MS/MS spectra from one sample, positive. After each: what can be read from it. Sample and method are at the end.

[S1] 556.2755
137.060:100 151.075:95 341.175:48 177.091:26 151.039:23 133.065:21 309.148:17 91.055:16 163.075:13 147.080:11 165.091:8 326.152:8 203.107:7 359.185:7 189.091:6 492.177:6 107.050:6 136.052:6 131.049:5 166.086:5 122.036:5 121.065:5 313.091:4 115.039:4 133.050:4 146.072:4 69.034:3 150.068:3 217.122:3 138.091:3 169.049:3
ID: C27H42NO11+; most likely C27H38O11 as [M+NH4]+. No structure assigned. Class: Lignan glycosides. Estimated probability 0.99. Collision energy 27.5.
Annotated peaks: 91.055: C7H7+; 107.050: C7H7O+; 121.065: C8H9O+; 131.049: C9H7O+; 133.065: C9H9O+; 137.060: C8H9O2+; 147.080: C10H11O+; 151.039: C8H7O3+; 151.075: C9H11O2+; 163.075: C10H11O2+; 165.091: C10H13O2+; 166.086: C9H12NO2+; 177.091: C11H13O2+; 189.091: C12H13O2+; 203.107: C13H15O2+; 313.091: C14H17O8+; 359.185: C21H27O5+

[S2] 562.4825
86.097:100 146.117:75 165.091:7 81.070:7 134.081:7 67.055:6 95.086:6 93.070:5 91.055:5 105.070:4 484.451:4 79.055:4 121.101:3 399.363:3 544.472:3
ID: Best ion formula, uncertain: C35H64NO4+. Estimated probability 0.83. Collision energy 27.5.
Annotated peaks: 67.055: C5H7+; 81.070: C6H9+; 86.097: C5H12N+; 91.055: C7H7+; 93.070: C7H9+; 95.086: C7H11+; 134.081: C5H12NO3+; 146.117: C7H16NO2+; 165.091: C10H13O2+

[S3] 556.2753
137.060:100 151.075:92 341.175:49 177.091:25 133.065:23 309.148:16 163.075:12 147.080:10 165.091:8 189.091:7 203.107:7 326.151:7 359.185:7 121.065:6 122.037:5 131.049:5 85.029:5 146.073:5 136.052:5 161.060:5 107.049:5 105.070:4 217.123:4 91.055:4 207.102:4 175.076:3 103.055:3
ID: C27H42NO11+; most likely C27H38O11 as [M+NH4]+. No structure assigned. Class: Lignan glycosides. Estimated probability 1.00. Collision energy 27.5.
Annotated peaks: 85.029: C4H5O2+; 105.070: C8H9+; 107.049: C7H7O+; 121.065: C8H9O+; 131.049: C9H7O+; 133.065: C9H9O+; 137.060: C8H9O2+; 147.080: C10H11O+; 151.075: C9H11O2+; 161.060: C10H9O2+; 163.075: C10H11O2+; 165.091: C10H13O2+; 177.091: C11H13O2+; 189.091: C12H13O2+; 203.107: C13H15O2+; 217.123: C14H17O2+; 359.185: C21H27O5+

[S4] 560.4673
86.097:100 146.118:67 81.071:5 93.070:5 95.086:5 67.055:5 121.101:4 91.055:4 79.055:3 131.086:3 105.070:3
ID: Ion formula C35H62NO4+; adduct and structure open. Class: Carboxylic acids and derivatives. Estimated probability 0.94. Collision energy 27.5.
Annotated peaks: 67.055: C5H7+; 81.071: C6H9+; 86.097: C5H12N+; 93.070: C7H9+; 95.086: C7H11+; 146.118: C7H16NO2+

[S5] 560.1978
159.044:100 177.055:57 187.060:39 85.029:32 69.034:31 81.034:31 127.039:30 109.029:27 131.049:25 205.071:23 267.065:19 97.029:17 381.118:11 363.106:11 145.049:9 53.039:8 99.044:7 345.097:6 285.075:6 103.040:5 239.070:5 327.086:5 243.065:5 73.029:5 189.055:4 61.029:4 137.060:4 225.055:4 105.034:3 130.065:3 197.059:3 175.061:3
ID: C24H34NO14+; most likely C24H30O14 as [M+NH4]+. No structure assigned. Class: Organooxygen compounds. Estimated probability 1.00. Collision energy 27.5.
Annotated peaks: 53.039: C4H5+; 69.034: C4H5O+; 73.029: C3H5O2+; 81.034: C5H5O+; 85.029: C4H5O2+; 97.029: C5H5O2+; 99.044: C5H7O2+; 103.040: C4H7O3+; 109.029: C6H5O2+; 127.039: C6H7O3+; 131.049: C9H7O+; 145.049: C6H9O4+; 159.044: C10H7O2+; 177.055: C10H9O3+; 187.060: C8H11O5+; 189.055: C11H9O3+; 205.071: C8H13O6+; 239.070: C15H11O3+; 243.065: C14H11O4+; 267.065: C16H11O4+; 285.075: C16H13O5+; 381.118: C18H21O9+

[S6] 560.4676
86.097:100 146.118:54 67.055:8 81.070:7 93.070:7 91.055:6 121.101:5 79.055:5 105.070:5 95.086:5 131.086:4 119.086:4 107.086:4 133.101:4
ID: Ion formula C35H62NO4+; adduct and structure open. Class: Carboxylic acids and derivatives. Estimated probability 0.94. Collision energy 27.5.
Annotated peaks: 67.055: C5H7+; 79.055: C6H7+; 81.070: C6H9+; 86.097: C5H12N+; 91.055: C7H7+; 93.070: C7H9+; 95.086: C7H11+; 105.070: C8H9+; 121.101: C9H13+; 146.118: C7H16NO2+

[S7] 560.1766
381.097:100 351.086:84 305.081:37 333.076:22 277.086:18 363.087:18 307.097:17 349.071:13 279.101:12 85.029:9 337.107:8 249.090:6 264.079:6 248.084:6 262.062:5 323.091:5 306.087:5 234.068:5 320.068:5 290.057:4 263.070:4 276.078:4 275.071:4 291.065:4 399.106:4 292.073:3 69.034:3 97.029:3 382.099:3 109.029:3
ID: Best ion formula, uncertain: C27H30NO12+. Estimated probability 0.86. Collision energy 27.5.
Annotated peaks: 85.029: C4H5O2+; 249.090: C17H13O2+; 263.070: C17H11O3+; 275.071: C18H11O3+; 277.086: C18H13O3+; 279.101: C18H15O3+; 305.081: C19H13O4+; 307.097: C19H15O4+; 323.091: C19H15O5+; 333.076: C20H13O5+; 337.107: C20H17O5+; 349.071: C20H13O6+; 351.086: C20H15O6+; 363.087: C21H15O6+; 381.097: C21H17O7+

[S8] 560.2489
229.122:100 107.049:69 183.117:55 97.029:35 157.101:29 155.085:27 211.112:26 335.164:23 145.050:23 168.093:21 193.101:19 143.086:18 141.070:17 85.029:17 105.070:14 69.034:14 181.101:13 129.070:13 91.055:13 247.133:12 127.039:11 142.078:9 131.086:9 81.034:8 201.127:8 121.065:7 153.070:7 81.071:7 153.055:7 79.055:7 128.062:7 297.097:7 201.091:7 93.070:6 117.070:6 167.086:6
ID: C29H38NO10+; most likely C29H34O10 as [M+NH4]+. No structure assigned. Estimated probability 1.00. Collision energy 27.5.
Annotated peaks: 69.034: C4H5O+; 79.055: C6H7+; 81.034: C5H5O+; 81.071: C6H9+; 85.029: C4H5O2+; 91.055: C7H7+; 93.070: C7H9+; 97.029: C5H5O2+; 105.070: C8H9+; 107.049: C7H7O+; 117.070: C9H9+; 121.065: C8H9O+; 127.039: C6H7O3+; 129.070: C10H9+; 131.086: C10H11+; 141.070: C11H9+; 143.086: C11H11+; 145.050: C6H9O4+; 153.055: C8H9O3+; 153.070: C12H9+; 155.085: C12H11+; 157.101: C12H13+; 167.086: C13H11+; 168.093: C13H12+•; 181.101: C14H13+; 183.117: C14H15+; 193.101: C15H13+; 201.091: C13H13O2+; 201.127: C14H17O+; 211.112: C15H15O+; 229.122: C15H17O2+; 247.133: C15H19O3+; 297.097: C14H17O7+; 335.164: C22H23O3+
Chance of each structure for C29H34O10 [M+NH4]+: C=C1C(=O)OC2C1CCC(=C)C1CC(OC3OC(CO)C(O)C(OC(=O)Cc4ccc(O)cc4)C3O)C(=C)C12 (48%); none of these (52%)

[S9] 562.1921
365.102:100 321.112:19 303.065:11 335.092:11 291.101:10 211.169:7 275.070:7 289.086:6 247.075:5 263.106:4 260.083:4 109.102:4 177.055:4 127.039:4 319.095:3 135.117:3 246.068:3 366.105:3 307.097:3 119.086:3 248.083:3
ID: C27H32NO12+; most likely C27H28O12 as [M+NH4]+. No structure assigned. Estimated probability 1.00. Collision energy 27.5.
Annotated peaks: 109.102: C8H13+; 177.055: C10H9O3+; 211.169: C13H23O2+; 247.075: C17H11O2+; 263.106: C18H15O2+; 275.070: C18H11O3+; 289.086: C19H13O3+; 291.101: C19H15O3+; 303.065: C19H11O4+; 321.112: C20H17O4+; 335.092: C20H15O5+; 365.102: C21H17O6+

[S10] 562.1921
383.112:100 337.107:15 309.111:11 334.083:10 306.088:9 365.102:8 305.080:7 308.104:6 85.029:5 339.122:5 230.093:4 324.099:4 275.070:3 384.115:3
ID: C27H32NO12+; most likely C27H28O12 as [M+NH4]+. No structure assigned. Estimated probability 1.00. Collision energy 27.5.
Annotated peaks: 85.029: C4H5O2+; 305.080: C19H13O4+; 334.083: C20H14O5+•; 337.107: C20H17O5+; 339.122: C20H19O5+; 365.102: C21H17O6+; 383.112: C21H19O7+

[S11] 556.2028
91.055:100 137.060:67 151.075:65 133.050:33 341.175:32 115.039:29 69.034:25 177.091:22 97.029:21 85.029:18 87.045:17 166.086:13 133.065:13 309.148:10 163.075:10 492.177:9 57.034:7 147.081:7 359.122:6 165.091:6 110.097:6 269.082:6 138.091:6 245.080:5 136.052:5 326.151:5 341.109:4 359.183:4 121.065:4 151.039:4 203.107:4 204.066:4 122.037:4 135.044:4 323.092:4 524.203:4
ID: Ion formula C25H34NO13+; adduct and structure open. Estimated probability 0.96. Collision energy 27.5.
Annotated peaks: 57.034: C3H5O+; 69.034: C4H5O+; 85.029: C4H5O2+; 87.045: C4H7O2+; 91.055: C7H7+; 97.029: C5H5O2+; 115.039: C5H7O3+; 121.065: C8H9O+; 133.050: C5H9O4+; 133.065: C9H9O+; 137.060: C8H9O2+; 147.081: C10H11O+; 151.039: C8H7O3+; 151.075: C9H11O2+; 163.075: C10H11O2+; 165.091: C10H13O2+; 166.086: C9H12NO2+; 177.091: C11H13O2+; 203.107: C13H15O2+; 204.066: C11H10NO3+; 269.082: C16H13O4+; 341.175: C21H25O4+

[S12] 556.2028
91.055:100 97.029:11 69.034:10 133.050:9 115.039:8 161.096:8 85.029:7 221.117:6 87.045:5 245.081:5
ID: C25H34NO13+; most likely C25H30O13 as [M+NH4]+. No structure assigned. Estimated probability 0.95. Collision energy 27.5.
Annotated peaks: 69.034: C4H5O+; 85.029: C4H5O2+; 87.045: C4H7O2+; 91.055: C7H7+; 97.029: C5H5O2+; 115.039: C5H7O3+; 133.050: C5H9O4+; 161.096: C11H13O+; 221.117: C13H17O3+; 245.081: C14H13O4+
Chance of each structure for C25H30O13 [M+NH4]+: O=C(OCc1ccccc1)c1cc(O)ccc1OC1OC(COC2OCC(O)C(O)C2O)C(O)C(O)C1O (in silico) (8%); O=C(OCc1ccccc1)c1c(O)cccc1OC1OC(COC2OCC(O)C(O)C2O)C(O)C(O)C1O (in silico) (5%); O=C(OCc1ccccc1)c1ccc(OC2OC(COC3OCC(O)C(O)C3O)C(O)C(O)C2O)cc1O (4%); none of these (83%)

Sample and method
Organism listed for the study: Rostellularia procumbens
Instrument: Q Exactive
Dataset: Reference metabolome of Rostellularia procumbens, several tissues, redundant spectra removed
